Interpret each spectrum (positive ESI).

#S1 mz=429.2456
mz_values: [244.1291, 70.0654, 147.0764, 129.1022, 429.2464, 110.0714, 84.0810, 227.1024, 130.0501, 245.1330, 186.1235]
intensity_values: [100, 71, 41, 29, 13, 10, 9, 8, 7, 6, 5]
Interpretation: C18H33N6O6+; most likely C18H32N6O6 as [M+H]+. No structure assigned. RT = 48 s.
Possible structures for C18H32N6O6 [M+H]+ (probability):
- NCCCCC(NC(=O)CN)C(=O)N1CCCC1C(=O)NC(CCC(N)=O)C(=O)O (in silico) (0.20)
- something else (0.80)
Fragment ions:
- 70.0654 C4H8N+
- 84.0810 C5H10N+
- 110.0714 C5H8N3+
- 129.1022 C6H13N2O+
- 130.0501 C5H8NO3+
- 147.0764 C5H11N2O3+
- 186.1235 C8H16N3O2+
- 227.1024 C10H15N2O4+
- 244.1291 C10H18N3O4+
- 429.2464 C18H33N6O6+ (precursor)

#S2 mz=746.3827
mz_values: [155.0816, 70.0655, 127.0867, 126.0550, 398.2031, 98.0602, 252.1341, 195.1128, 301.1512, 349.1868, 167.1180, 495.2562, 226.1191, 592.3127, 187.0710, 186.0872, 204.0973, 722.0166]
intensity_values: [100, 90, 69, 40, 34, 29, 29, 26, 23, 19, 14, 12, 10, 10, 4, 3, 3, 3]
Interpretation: C34H52N9O10+; most likely C34H51N9O10 as [M+H]+. No structure assigned. RT = 50 s.
Fragment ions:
- 70.0655 C4H8N+
- 98.0602 C5H8NO+
- 126.0550 C6H8NO2+
- 127.0867 C6H11N2O+
- 155.0816 C7H11N2O2+
- 167.1180 C9H15N2O+
- 187.0710 C7H11N2O4+
- 195.1128 C10H15N2O2+
- 226.1191 C10H16N3O3+
- 252.1341 C12H18N3O3+
- 495.2562 C22H35N6O7+

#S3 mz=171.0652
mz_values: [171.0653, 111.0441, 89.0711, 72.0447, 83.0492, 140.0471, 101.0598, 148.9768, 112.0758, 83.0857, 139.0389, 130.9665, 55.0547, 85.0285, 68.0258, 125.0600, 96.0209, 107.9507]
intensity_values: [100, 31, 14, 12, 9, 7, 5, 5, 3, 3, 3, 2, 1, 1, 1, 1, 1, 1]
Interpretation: C8H11O4+; most likely C8H10O4 as [M+H]+. No structure assigned. RT = 65 s.
Possible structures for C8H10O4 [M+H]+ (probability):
- COc1cc(O)cc(OC)c1O (0.06)
- 2,5-dimethoxybenzene-1,3-diol, COc1cc(O)c(OC)c(O)c1 (0.04)
- 3,5-dimethoxybenzene-1,2-diol, COc1cc(O)c(O)c(OC)c1 (0.04)
- something else (0.86)
Fragment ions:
- 55.0547 C4H7+
- 83.0492 C5H7O+
- 83.0857 C6H11+
- 101.0598 C5H9O2+
- 111.0441 C6H7O2+
- 139.0389 C7H7O3+
- 140.0471 C7H8O3+•
- 171.0653 C8H11O4+ (precursor)

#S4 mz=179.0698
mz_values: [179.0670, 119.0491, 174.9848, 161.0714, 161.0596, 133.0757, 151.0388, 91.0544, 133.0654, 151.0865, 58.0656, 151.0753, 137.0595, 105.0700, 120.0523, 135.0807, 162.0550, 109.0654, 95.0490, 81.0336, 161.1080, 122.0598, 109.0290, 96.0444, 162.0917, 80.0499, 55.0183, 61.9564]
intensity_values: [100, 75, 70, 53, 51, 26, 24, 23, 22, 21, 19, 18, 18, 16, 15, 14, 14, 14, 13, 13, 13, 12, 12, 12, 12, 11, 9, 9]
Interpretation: Ion formula C10H11O3+; adduct and structure open. Possibly formed in the source. RT = 50 s.
Fragment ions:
- 55.0183 C3H3O+
- 81.0336 C5H5O+
- 91.0544 C7H7+
- 95.0490 C6H7O+
- 105.0700 C8H9+
- 109.0290 C6H5O2+
- 109.0654 C7H9O+
- 119.0491 C8H7O+
- 133.0654 C9H9O+
- 135.0807 C9H11O+
- 137.0595 C8H9O2+
- 151.0388 C8H7O3+
- 151.0753 C9H11O2+
- 161.0596 C10H9O2+

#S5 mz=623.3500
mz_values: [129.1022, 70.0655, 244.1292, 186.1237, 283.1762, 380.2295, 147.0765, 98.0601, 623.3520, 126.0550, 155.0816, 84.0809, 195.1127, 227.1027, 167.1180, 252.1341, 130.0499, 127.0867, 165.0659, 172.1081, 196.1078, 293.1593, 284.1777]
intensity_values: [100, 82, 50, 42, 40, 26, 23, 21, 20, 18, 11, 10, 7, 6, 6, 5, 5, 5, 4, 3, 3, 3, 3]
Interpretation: C28H47N8O8+; most likely C28H46N8O8 as [M+H]+. No structure assigned. RT = 28 s.
Possible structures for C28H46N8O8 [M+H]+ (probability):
- NCCCCC(NC(=O)CNC(=O)C1CCCN1C(=O)C1CCCN1)C(=O)N1CCCC1C(=O)NC(CCC(N)=O)C(=O)O (in silico) (0.15)
- something else (0.85)
Fragment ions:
- 70.0655 C4H8N+
- 84.0809 C5H10N+
- 98.0601 C5H8NO+
- 126.0550 C6H8NO2+
- 127.0867 C6H11N2O+
- 129.1022 C6H13N2O+
- 130.0499 C5H8NO3+
- 147.0765 C5H11N2O3+
- 155.0816 C7H11N2O2+
- 165.0659 C8H9N2O2+
- 167.1180 C9H15N2O+
- 186.1237 C8H16N3O2+
- 195.1127 C10H15N2O2+
- 227.1027 C10H15N2O4+
- 244.1292 C10H18N3O4+
- 252.1341 C12H18N3O3+
- 623.3520 C28H47N8O8+ (precursor)

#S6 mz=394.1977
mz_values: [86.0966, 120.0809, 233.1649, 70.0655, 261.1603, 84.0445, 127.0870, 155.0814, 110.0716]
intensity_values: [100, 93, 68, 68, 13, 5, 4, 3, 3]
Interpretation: C19H28N3O6+; most likely C19H27N3O6 as [M+H]+. No structure assigned. RT = 130 s.
Possible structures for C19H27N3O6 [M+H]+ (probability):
- Ile-Phe-Asp, CCC(C)C(N)C(=O)NC(Cc1ccccc1)C(=O)NC(CC(=O)O)C(=O)O (0.51)
- Leu-Phe-Asp, CC(C)CC(N)C(=O)NC(Cc1ccccc1)C(=O)NC(CC(=O)O)C(=O)O (0.09)
- something else (0.40)
Fragment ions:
- 70.0655 C4H8N+
- 84.0445 C4H6NO+
- 86.0966 C5H12N+
- 120.0809 C8H10N+
- 233.1649 C14H21N2O+
- 261.1603 C15H21N2O2+

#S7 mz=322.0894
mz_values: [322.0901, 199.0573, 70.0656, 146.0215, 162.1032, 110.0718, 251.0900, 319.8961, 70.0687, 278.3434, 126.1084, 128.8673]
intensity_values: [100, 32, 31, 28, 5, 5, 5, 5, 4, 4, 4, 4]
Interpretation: C13H17NNaO7+; most likely C13H17NO7 as [M+Na]+. No structure assigned. RT = 123 s.
Possible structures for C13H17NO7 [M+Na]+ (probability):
- COC1OC(COC(=O)c2ccccn2)C(O)C(O)C1O (0.17)
- COC1OC(COC(=O)c2cccnc2)C(O)C(O)C1O (in silico) (0.15)
- COC1C(O)C(O)C(O)C(O)C1OC(=O)c1cccnc1 (0.06)
- something else (0.62)
Fragment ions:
- 70.0656 C4H8N+
- 146.0215 C6H5NNaO2+
- 162.1032 C11H14O+•
- 199.0573 C7H12NaO5+
- 251.0900 C11H16NaO5+
- 322.0901 C13H17NNaO7+ (precursor)

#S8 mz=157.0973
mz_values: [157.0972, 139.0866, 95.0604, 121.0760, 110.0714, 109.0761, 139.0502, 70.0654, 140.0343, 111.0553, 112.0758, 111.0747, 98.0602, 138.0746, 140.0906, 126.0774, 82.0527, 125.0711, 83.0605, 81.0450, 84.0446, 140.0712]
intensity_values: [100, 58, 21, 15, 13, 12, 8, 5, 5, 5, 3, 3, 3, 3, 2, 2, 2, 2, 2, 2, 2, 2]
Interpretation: Ion formula C7H13N2O2+; adduct and structure open. RT = 19 s.
Fragment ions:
- 70.0654 C4H8N+
- 95.0604 C5H7N2+
- 98.0602 C5H8NO+
- 109.0761 C6H9N2+
- 111.0553 C5H7N2O+
- 112.0758 C6H10NO+
- 121.0760 C7H9N2+
- 139.0866 C7H11N2O+
- 157.0972 C7H13N2O2+ (precursor)

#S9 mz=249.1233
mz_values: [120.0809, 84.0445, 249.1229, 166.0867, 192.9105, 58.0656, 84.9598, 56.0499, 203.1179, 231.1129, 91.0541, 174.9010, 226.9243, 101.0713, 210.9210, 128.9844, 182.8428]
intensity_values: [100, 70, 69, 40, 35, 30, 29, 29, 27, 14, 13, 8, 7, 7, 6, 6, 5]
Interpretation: Ion formula C13H17N2O3+; adduct and structure open. Likely class: Carboxylic acids and derivatives. RT = 57 s.
Possible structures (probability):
- H-Thr-Phe-OH, CC(O)C(N)C(=O)NC(Cc1ccccc1)C(=O)O as [M+H-H2O]+ (0.30)
- CC=C(N)C(=O)NC(Cc1ccccc1)C(=O)O as [M+H]+ (in silico) (0.05)
- NC1(C(=O)NC(Cc2ccccc2)C(=O)O)CC1 as [M+H]+ (0.03)
- something else (0.62)
Fragment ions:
- 56.0499 C3H6N+
- 58.0656 C3H8N+
- 84.0445 C4H6NO+
- 91.0541 C7H7+
- 101.0713 C4H9N2O+
- 120.0809 C8H10N+
- 166.0867 C9H12NO2+
- 203.1179 C12H15N2O+
- 231.1129 C13H15N2O2+
- 249.1229 C13H17N2O3+ (precursor)

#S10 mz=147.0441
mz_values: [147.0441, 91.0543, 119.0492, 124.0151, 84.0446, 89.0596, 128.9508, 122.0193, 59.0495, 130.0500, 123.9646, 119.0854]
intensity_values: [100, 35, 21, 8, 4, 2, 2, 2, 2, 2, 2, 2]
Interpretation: Ion formula C9H7O2+; adduct and structure open. RT = 162 s.
Fragment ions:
- 91.0543 C7H7+
- 119.0492 C8H7O+
- 147.0441 C9H7O2+ (precursor)

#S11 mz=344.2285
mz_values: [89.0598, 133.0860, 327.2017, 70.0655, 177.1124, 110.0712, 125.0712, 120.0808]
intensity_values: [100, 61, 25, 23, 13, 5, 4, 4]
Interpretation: Ion formula C14H34NO8+; adduct and structure open. RT = 137 s.
Fragment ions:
- 89.0598 C4H9O2+
- 133.0860 C6H13O3+
- 177.1124 C8H17O4+
- 327.2017 C14H31O8+

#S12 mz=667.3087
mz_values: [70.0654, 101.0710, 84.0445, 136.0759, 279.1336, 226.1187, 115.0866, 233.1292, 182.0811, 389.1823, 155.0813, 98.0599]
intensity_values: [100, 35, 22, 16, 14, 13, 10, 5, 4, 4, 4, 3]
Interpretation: C33H43N6O9+; most likely C33H42N6O9 as [M+H]+. No structure assigned. RT = 154 s.
Possible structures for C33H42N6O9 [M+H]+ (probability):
- NC(=O)CCC(N)C(=O)N1CCCC1C(=O)NC(Cc1ccc(O)cc1)C(=O)N1CCCC1C(=O)NC(Cc1ccc(O)cc1)C(=O)O (in silico) (0.22)
- something else (0.78)
Fragment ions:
- 70.0654 C4H8N+
- 84.0445 C4H6NO+
- 101.0710 C4H9N2O+
- 115.0866 C5H11N2O+
- 136.0759 C8H10NO+
- 182.0811 C9H12NO3+
- 226.1187 C10H16N3O3+
- 233.1292 C13H17N2O2+
- 279.1336 C14H19N2O4+

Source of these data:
Organism: Homo sapiens
Mass spectrometer: Q Exactive
Extract: 80% methanol
Time: 16:00 h
Material: saliva
Study: SEED - Saliva Dataset
Repository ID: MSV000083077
